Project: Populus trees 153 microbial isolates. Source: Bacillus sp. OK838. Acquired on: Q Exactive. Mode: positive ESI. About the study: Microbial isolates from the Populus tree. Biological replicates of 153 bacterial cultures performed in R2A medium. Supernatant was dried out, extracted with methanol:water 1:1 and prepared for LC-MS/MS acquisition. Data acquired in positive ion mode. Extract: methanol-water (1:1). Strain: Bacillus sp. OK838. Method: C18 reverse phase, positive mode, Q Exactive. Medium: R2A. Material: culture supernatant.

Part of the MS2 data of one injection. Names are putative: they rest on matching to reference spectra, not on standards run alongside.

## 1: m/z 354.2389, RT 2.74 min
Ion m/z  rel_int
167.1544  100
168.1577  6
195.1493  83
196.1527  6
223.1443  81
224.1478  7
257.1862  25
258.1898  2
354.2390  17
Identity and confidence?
Fragments: 195.1493 C11H19N2O+, 167.1544 C10H19N2+. Likely formula C18H31N3O4 ([M+H]+, ion C18H32N3O4+). Class: Carboxylic acids and derivatives.

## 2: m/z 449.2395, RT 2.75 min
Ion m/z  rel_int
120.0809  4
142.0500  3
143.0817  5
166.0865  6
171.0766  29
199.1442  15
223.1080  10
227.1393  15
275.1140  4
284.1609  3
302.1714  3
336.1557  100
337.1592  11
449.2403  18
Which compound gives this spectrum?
Peaks explained: 336.1557 C16H22N3O5+, 171.0766 C7H11N2O3+. Likely formula C22H32N4O6 ([M+H]+, ion C22H33N4O6+). Class: Carboxylic acids and derivatives.

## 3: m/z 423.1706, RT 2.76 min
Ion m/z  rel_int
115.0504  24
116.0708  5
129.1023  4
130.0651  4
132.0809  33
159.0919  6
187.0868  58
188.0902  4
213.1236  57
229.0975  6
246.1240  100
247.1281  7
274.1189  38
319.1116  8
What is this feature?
Likely formula C19H26N4O5S ([M+H]+, ion C19H27N4O5S+).
Chance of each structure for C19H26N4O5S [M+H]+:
CSCCC(NC(=O)C(Cc1c[nH]c2ccccc12)NC(=O)C(N)CO)C(=O)O, p=0.42
none of these, p=0.58

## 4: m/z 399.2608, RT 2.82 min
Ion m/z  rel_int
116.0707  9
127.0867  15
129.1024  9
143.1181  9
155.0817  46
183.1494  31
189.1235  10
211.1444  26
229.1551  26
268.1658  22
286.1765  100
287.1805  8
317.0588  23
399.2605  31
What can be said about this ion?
Assigned ions: 286.1765 C13H24N3O4+, 229.1551 C11H21N2O3+, 183.1494 C10H19N2O+, 155.0817 C7H11N2O2+. Likely formula C19H34N4O5 ([M+H]+, ion C19H35N4O5+). Class: Polypeptides.

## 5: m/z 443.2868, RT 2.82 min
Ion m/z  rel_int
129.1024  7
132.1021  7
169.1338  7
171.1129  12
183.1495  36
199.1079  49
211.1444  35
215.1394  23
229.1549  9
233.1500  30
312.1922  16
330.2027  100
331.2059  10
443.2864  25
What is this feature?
Likely formula C21H38N4O6 ([M+H]+, ion C21H39N4O6+). Class: Polypeptides.

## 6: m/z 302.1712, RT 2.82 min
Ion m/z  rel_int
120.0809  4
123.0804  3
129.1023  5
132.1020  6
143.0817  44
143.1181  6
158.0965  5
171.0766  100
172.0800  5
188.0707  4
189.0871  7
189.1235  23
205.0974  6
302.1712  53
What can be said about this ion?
Composition C13H24N3O5+; not identified further. Class: Carboxylic acids and derivatives.

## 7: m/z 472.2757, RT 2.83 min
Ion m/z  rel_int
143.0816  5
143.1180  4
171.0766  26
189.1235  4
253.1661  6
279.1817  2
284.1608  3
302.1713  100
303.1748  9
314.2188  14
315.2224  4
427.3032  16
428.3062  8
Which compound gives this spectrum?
Unassigned.

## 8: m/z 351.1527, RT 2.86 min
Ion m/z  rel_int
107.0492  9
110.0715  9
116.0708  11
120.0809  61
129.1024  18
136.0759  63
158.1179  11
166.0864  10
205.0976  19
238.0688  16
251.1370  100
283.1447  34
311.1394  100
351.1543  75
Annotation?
Likely formula C15H24N2O6 ([M+Na]+, ion C15H24N2NaO6+). Class: Carboxylic acids and derivatives. Another ion of the same compound would help confirm this.

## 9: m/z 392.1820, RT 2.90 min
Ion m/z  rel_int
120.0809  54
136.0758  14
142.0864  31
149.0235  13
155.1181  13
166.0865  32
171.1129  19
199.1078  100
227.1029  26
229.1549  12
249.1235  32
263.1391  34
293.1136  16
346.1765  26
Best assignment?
Main product ions: 263.1391 C14H19N2O3+, 199.1078 C9H15N2O3+, 166.0865 C9H12NO2+. Likely formula C19H25N3O6 ([M+H]+, ion C19H26N3O6+).

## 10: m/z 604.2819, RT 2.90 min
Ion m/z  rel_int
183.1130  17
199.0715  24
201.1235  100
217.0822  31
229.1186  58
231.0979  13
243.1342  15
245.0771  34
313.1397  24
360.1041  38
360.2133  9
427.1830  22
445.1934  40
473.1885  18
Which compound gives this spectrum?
Likely formula C25H41N5O12 ([M+H]+, ion C25H42N5O12+). Class: Polypeptides.

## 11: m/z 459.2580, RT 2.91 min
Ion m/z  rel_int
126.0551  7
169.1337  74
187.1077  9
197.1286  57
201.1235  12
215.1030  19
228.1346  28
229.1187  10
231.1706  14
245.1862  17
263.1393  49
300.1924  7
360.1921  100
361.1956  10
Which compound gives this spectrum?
Peaks explained: 360.1921 C19H26N3O4+, 169.1337 C9H17N2O+. Likely formula C24H34N4O5 ([M+H]+, ion C24H35N4O5+). Class: Polypeptides.
Chance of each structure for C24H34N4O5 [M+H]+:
CC(C)C(N)C(=O)N1CCCC1C(=O)N1CCCC1C(=O)NC(Cc1ccccc1)C(=O)O (in silico), p=0.23
none of these, p=0.77

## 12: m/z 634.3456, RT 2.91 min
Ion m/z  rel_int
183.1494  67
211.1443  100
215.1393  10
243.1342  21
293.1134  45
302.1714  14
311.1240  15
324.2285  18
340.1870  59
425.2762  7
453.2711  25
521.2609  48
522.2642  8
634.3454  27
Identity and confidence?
Main product ions: 340.1870 C16H26N3O5+, 211.1443 C11H19N2O2+, 183.1494 C10H19N2O+. Likely formula C31H47N5O9 ([M+H]+, ion C31H48N5O9+). Class: Polypeptides.

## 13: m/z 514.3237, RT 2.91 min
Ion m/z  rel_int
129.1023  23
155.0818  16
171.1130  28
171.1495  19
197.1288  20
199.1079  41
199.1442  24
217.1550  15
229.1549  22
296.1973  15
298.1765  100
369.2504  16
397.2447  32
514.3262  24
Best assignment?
Fragment formulas: 397.2447 C19H33N4O5+, 298.1765 C14H24N3O4+, 199.1079 C9H15N2O3+. Likely formula C24H43N5O7 ([M+H]+, ion C24H44N5O7+). Class: Polypeptides.
Chance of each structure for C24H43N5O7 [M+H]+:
CC(C)C(NC(=O)C(NC(=O)C(NC(=O)C1CCCN1C(=O)C(N)C(C)O)C(C)C)C(C)C)C(=O)O (in silico), p=0.11
none of these, p=0.89

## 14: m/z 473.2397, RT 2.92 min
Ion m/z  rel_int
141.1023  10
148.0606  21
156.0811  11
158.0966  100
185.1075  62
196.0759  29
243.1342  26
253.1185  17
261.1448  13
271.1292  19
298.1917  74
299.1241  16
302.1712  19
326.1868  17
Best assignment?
Likely formula C24H32N4O6 ([M+H]+, ion C24H33N4O6+).

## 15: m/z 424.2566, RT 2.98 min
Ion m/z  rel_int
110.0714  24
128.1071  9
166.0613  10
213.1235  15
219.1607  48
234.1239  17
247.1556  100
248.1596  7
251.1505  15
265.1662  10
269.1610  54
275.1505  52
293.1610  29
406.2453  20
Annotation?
Likely formula C20H33N5O5 ([M+H]+, ion C20H34N5O5+). Class: Polypeptides.

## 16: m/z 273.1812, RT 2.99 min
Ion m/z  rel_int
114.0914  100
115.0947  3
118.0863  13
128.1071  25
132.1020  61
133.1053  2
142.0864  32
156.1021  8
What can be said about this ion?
Likely formula C13H24N2O4 ([M+H]+, ion C13H25N2O4+). Class: Carboxylic acids and derivatives.

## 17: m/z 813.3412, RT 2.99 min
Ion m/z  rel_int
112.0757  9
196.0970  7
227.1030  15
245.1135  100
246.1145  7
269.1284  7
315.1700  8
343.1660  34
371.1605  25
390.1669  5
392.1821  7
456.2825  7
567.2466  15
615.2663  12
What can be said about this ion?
No confident match or formula.

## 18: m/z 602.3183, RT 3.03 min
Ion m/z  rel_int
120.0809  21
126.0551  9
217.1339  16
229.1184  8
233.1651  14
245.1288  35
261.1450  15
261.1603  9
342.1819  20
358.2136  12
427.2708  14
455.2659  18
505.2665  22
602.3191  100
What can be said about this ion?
Likely formula C30H43N5O8 ([M+H]+, ion C30H44N5O8+). Class: Polypeptides.

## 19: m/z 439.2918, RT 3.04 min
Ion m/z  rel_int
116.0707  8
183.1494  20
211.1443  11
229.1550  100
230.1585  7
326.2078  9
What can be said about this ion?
Likely formula C22H38N4O5 ([M+H]+, ion C22H39N4O5+). Class: Polypeptides.
Chance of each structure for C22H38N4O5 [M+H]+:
CC(C)CC(N)C(=O)N1CCCC1C(=O)N1CCCC1C(=O)NC(CC(C)C)C(=O)O, p=0.13
CCC(C)C(N)C(=O)N1CCCC1C(=O)N1CCCC1C(=O)NC(CC(C)C)C(=O)O (in silico), p=0.06
CCC(C)C(N)C(=O)N1CCCC1C(=O)N1CCCC1C(=O)NC(C(=O)O)C(C)CC (in silico), p=0.05
CCC(C)C(NC(=O)C1CCCN1C(=O)C1CCCN1C(=O)C(N)CC(C)C)C(=O)O (in silico), p=0.04
none of these, p=0.72

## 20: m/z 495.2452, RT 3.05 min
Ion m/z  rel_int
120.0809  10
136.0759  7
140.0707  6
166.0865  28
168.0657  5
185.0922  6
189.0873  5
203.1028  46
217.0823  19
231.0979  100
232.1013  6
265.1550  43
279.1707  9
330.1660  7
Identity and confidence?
Fragment formulas: 279.1707 C15H23N2O3+, 265.1550 C14H21N2O3+, 231.0979 C9H15N2O5+, 217.0823 C8H13N2O5+, 203.1028 C8H15N2O4+, 166.0865 C9H12NO2+. Likely formula C23H34N4O8 ([M+H]+, ion C23H35N4O8+).
Chance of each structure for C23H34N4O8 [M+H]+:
CC(C)C(NC(=O)C(CCC(=O)O)NC(=O)C(N)C(C)O)C(=O)NC(Cc1ccccc1)C(=O)O (in silico), p=0.17
none of these, p=0.83

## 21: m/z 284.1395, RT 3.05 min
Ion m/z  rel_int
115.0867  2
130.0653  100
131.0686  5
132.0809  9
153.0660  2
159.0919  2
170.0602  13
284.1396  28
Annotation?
Peaks explained: 170.0602 C11H8NO+, 153.0660 C7H9N2O2+, 132.0809 C9H10N+, 130.0653 C9H8N+. Putatively cyclo(L-Trp-L-Pro) (C16H17N3O2, [M+H]+): O=C1NC(Cc2c[nH]c3ccccc23)C(=O)N2CCCC12 Isomers are not excluded. Compound class: Organic acids and derivatives / Carboxylic acids and derivatives.

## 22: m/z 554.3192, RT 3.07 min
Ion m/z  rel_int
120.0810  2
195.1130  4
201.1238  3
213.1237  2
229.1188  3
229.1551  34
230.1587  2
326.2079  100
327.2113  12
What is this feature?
Likely formula C26H43N5O8 ([M+H]+, ion C26H44N5O8+). Class: Polypeptides.
Chance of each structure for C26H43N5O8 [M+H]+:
CCC(C)C(NC(=O)C1CCCN1C(=O)C1CCCN1C(=O)C(NC(=O)C(N)CC(=O)O)C(C)CC)C(=O)O (in silico), p=0.08
CCC(C)C(NC(=O)C(N)CC(=O)O)C(=O)N1CCCC1C(=O)N1CCCC1C(=O)NC(CC(C)C)C(=O)O (in silico), p=0.03
none of these, p=0.89

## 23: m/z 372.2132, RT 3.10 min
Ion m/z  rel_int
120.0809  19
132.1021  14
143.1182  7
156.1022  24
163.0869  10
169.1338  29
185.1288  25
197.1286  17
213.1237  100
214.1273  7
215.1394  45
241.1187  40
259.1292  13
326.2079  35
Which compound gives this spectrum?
Fragment formulas: 241.1187 C11H17N2O4+, 215.1394 C10H19N2O3+, 213.1237 C10H17N2O3+. Likely formula C17H29N3O6 ([M+H]+, ion C17H30N3O6+). Class: Carboxylic acids and derivatives.

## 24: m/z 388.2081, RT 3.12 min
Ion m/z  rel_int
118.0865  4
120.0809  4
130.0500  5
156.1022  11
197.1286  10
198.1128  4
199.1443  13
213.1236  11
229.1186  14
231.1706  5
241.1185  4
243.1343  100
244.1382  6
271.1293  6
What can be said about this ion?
Likely formula C17H29N3O7 ([M+H]+, ion C17H30N3O7+).

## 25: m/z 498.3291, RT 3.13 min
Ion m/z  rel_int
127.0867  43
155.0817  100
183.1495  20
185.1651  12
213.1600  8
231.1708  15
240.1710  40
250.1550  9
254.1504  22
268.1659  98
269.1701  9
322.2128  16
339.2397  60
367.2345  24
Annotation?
Likely formula C24H43N5O6 ([M+H]+, ion C24H44N5O6+). Class: Polypeptides.

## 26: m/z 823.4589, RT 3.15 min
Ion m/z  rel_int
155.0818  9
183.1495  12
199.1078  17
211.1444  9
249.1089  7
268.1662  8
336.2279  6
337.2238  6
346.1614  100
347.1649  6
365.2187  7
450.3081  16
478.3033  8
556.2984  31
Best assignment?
Unknown.

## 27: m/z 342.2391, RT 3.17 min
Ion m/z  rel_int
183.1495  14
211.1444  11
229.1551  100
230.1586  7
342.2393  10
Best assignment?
diprotin A, CCC(C)C(N)C(=O)N1CCCC1C(=O)NC(C(=O)O)C(C)CC or a close isomer (C17H31N3O4, [M+H]+). Class: Carboxylic acids and derivatives.
Chance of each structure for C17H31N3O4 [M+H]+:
diprotin A, CCC(C)C(N)C(=O)N1CCCC1C(=O)NC(C(=O)O)C(C)CC, p=0.20
Leu-Pro-Ile, CCC(C)C(NC(=O)C1CCCN1C(=O)C(N)CC(C)C)C(=O)O, p=0.07
Ile-Pro-Leu, CCC(C)C(N)C(=O)N1CCCC1C(=O)NC(CC(C)C)C(=O)O, p=0.06
Leu-Pro-Leu, CC(C)CC(N)C(=O)N1CCCC1C(=O)NC(CC(C)C)C(=O)O, p=0.05
none of these, p=0.62

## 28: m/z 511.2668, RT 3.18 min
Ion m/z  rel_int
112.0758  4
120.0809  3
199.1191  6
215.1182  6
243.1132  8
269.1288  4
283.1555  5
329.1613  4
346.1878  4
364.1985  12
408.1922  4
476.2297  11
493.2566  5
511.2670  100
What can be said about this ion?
Likely formula C26H34N6O5 ([M+H]+, ion C26H35N6O5+). Class: Polypeptides.

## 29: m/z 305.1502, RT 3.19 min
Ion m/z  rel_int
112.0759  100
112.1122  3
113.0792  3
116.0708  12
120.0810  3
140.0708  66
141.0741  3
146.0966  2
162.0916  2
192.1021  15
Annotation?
Likely formula C16H20N2O4 ([M+H]+, ion C16H21N2O4+). Class: Carboxylic acids and derivatives.
Chance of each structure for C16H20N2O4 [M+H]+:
CC(=O)N1CCCC1C(=O)NC(Cc1ccccc1)C(=O)O, p=0.28
CC(=O)NC(Cc1ccccc1)C(=O)N1CCCC1C(=O)O, p=0.06
none of these, p=0.66

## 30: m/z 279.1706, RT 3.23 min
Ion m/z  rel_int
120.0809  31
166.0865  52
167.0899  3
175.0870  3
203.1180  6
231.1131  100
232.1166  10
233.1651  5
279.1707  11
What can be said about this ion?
Composition C15H23N2O3+; not identified further. Class: Carboxylic acids and derivatives.

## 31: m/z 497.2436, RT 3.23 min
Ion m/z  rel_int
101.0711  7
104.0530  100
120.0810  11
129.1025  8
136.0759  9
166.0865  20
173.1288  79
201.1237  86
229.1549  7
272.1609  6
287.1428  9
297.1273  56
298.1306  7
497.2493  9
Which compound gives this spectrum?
Fragment formulas: 297.1273 C14H21N2O3S+, 201.1237 C9H17N2O3+, 173.1288 C8H17N2O2+, 166.0865 C9H12NO2+, 136.0759 C8H10NO+, 104.0530 C4H10NS+. Likely formula C23H36N4O6S ([M+H]+, ion C23H37N4O6S+).

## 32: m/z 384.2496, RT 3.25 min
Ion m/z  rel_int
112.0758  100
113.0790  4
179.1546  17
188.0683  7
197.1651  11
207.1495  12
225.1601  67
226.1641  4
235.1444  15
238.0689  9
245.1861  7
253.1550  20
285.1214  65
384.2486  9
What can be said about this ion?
Likely formula C19H33N3O5 ([M+H]+, ion C19H34N3O5+). Class: Carboxylic acids and derivatives.

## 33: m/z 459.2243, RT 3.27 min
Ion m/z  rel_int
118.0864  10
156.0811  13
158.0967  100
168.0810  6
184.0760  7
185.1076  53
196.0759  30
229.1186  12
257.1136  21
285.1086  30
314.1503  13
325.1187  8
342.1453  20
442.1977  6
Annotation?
Likely formula C23H30N4O6 ([M+H]+, ion C23H31N4O6+). Class: Carboxylic acids and derivatives.
